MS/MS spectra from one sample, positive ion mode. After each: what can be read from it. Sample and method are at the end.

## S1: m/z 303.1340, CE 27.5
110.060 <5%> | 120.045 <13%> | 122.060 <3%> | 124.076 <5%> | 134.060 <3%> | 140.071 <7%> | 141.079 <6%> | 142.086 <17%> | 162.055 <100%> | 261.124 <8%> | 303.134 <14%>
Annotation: Ion formula C16H19N2O4+; adduct and structure open.
Annotated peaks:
m/z 110.060 C6H8NO+
m/z 120.045 C7H6NO+
m/z 124.076 C7H10NO+
m/z 140.071 C7H10NO2+
m/z 142.086 C7H12NO2+
m/z 162.055 C9H8NO2+
m/z 261.124 C14H17N2O3+ loss of C2H2O
m/z 303.134 C16H19N2O4+ (precursor)

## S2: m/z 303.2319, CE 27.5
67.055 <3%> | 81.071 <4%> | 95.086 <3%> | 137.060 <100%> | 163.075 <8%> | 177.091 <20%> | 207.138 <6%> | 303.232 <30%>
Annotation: Ion formula C20H31O2+; adduct and structure open.
Annotated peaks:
m/z 81.071 C6H9+
m/z 137.060 C8H9O2+
m/z 163.075 C10H11O2+
m/z 177.091 C11H13O2+
m/z 207.138 C13H19O2+ loss of C7H12
m/z 303.232 C20H31O2+ (precursor)

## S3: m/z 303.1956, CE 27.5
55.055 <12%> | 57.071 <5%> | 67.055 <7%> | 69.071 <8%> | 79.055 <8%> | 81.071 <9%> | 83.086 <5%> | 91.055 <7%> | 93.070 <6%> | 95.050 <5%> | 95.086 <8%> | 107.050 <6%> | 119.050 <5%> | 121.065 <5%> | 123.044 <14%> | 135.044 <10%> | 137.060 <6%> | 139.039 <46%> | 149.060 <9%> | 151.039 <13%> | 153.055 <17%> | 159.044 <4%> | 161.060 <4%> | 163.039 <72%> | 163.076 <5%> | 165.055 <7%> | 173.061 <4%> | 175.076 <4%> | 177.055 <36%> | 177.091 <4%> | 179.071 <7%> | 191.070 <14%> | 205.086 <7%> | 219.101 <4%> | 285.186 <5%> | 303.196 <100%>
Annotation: Ion formula C19H27O3+; adduct and structure open.
Annotated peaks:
m/z 55.055 C4H7+
m/z 57.071 C4H9+
m/z 67.055 C5H7+
m/z 69.071 C5H9+
m/z 79.055 C6H7+
m/z 81.071 C6H9+
m/z 83.086 C6H11+
m/z 91.055 C7H7+
m/z 93.070 C7H9+
m/z 95.050 C6H7O+
m/z 95.086 C7H11+
m/z 107.050 C7H7O+
m/z 119.050 C8H7O+
m/z 121.065 C8H9O+
m/z 123.044 C7H7O2+
m/z 135.044 C8H7O2+
m/z 137.060 C8H9O2+
m/z 139.039 C7H7O3+
m/z 149.060 C9H9O2+
m/z 151.039 C8H7O3+
m/z 153.055 C8H9O3+
m/z 159.044 C10H7O2+
m/z 161.060 C10H9O2+
m/z 163.039 C9H7O3+
m/z 163.076 C10H11O2+
m/z 165.055 C9H9O3+
m/z 173.061 C11H9O2+
m/z 175.076 C11H11O2+
m/z 177.055 C10H9O3+
m/z 177.091 C11H13O2+
m/z 179.071 C10H11O3+
m/z 191.070 C11H11O3+
m/z 205.086 C12H13O3+ loss of C7H14
m/z 219.101 C13H15O3+ loss of C6H12
m/z 285.186 C19H25O2+ loss of H2O
m/z 303.196 C19H27O3+ (precursor)

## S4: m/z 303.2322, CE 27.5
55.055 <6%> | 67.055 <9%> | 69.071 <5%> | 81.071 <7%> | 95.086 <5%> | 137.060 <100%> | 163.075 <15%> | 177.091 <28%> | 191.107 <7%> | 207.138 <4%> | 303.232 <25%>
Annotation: Ion formula C20H31O2+; adduct and structure open.
Annotated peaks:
m/z 55.055 C4H7+
m/z 67.055 C5H7+
m/z 69.071 C5H9+
m/z 81.071 C6H9+
m/z 95.086 C7H11+
m/z 137.060 C8H9O2+
m/z 163.075 C10H11O2+
m/z 177.091 C11H13O2+
m/z 191.107 C12H15O2+
m/z 207.138 C13H19O2+ loss of C7H12
m/z 303.232 C20H31O2+ (precursor)

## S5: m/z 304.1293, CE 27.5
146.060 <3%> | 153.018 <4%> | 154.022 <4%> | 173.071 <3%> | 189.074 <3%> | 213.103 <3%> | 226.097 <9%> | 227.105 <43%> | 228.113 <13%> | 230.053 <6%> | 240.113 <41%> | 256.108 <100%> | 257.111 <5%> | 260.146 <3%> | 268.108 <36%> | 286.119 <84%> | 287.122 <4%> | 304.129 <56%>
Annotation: Tentative composition C15H18N3O4+.
Annotated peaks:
m/z 226.097 C13H12N3O+ loss of C2H6O3
m/z 227.105 C13H13N3O+•
m/z 228.113 C13H14N3O+ loss of C2H4O3
m/z 240.113 C14H14N3O+ loss of CH2O2 + H2O
m/z 256.108 C14H14N3O2+ loss of CH4O2
m/z 268.108 C15H14N3O2+ loss of 2 H2O
m/z 286.119 C15H16N3O3+ loss of H2O
m/z 304.129 C15H18N3O4+ (precursor)

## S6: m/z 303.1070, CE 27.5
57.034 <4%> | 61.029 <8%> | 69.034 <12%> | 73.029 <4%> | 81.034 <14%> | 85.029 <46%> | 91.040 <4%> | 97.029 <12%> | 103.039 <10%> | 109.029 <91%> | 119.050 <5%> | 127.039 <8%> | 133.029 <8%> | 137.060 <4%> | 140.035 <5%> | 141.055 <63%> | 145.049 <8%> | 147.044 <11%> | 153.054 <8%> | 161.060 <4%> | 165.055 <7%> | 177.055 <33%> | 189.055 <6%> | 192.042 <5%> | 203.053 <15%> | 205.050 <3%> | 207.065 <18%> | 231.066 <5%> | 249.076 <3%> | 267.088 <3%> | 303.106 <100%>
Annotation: Ion C13H19O8+, likely [M+H]+ of C13H18O8; structure open.
Possible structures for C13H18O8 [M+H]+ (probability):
Tachioside, COc1cc(OC2OC(CO)C(O)C(O)C2O)ccc1O 19%
something else 81%
Annotated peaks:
m/z 57.034 C3H5O+
m/z 61.029 C2H5O2+
m/z 69.034 C4H5O+
m/z 73.029 C3H5O2+
m/z 81.034 C5H5O+
m/z 85.029 C4H5O2+
m/z 91.040 C3H7O3+
m/z 97.029 C5H5O2+
m/z 103.039 C4H7O3+
m/z 109.029 C6H5O2+
m/z 119.050 C8H7O+
m/z 127.039 C6H7O3+
m/z 133.029 C8H5O2+
m/z 137.060 C8H9O2+
m/z 141.055 C7H9O3+
m/z 145.049 C6H9O4+
m/z 147.044 C9H7O2+
m/z 153.054 C8H9O3+
m/z 161.060 C10H9O2+
m/z 165.055 C9H9O3+
m/z 177.055 C10H9O3+
m/z 189.055 C11H9O3+
m/z 207.065 C11H11O4+ loss of C2H8O4
m/z 231.066 C13H11O4+ loss of H8O4
m/z 303.106 C13H19O8+ (precursor)

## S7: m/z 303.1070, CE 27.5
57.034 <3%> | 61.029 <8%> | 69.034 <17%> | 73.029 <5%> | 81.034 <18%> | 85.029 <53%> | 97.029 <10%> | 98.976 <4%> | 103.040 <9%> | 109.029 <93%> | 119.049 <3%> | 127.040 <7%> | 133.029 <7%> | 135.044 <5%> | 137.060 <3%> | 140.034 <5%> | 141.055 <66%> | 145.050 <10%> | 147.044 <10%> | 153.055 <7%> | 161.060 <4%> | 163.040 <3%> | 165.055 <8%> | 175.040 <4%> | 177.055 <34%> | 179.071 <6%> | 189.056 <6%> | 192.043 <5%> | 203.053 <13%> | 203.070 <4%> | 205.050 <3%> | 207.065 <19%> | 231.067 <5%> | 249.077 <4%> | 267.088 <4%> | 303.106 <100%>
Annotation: Ion C13H19O8+, likely [M+H]+ of C13H18O8; structure open.
Possible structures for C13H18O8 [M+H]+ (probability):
Tachioside, COc1cc(OC2OC(CO)C(O)C(O)C2O)ccc1O 19%
something else 81%
Annotated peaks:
m/z 61.029 C2H5O2+
m/z 69.034 C4H5O+
m/z 73.029 C3H5O2+
m/z 81.034 C5H5O+
m/z 85.029 C4H5O2+
m/z 97.029 C5H5O2+
m/z 103.040 C4H7O3+
m/z 109.029 C6H5O2+
m/z 127.040 C6H7O3+
m/z 133.029 C8H5O2+
m/z 135.044 C8H7O2+
m/z 141.055 C7H9O3+
m/z 145.050 C6H9O4+
m/z 147.044 C9H7O2+
m/z 153.055 C8H9O3+
m/z 161.060 C10H9O2+
m/z 165.055 C9H9O3+
m/z 175.040 C10H7O3+
m/z 177.055 C10H9O3+
m/z 179.071 C10H11O3+
m/z 207.065 C11H11O4+ loss of C2H8O4
m/z 303.106 C13H19O8+ (precursor)

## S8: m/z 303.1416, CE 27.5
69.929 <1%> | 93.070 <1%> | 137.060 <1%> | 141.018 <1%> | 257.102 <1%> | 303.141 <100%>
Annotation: Unknown.

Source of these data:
Study organism: Ardisia japonica
Instrument: Q Exactive
Project: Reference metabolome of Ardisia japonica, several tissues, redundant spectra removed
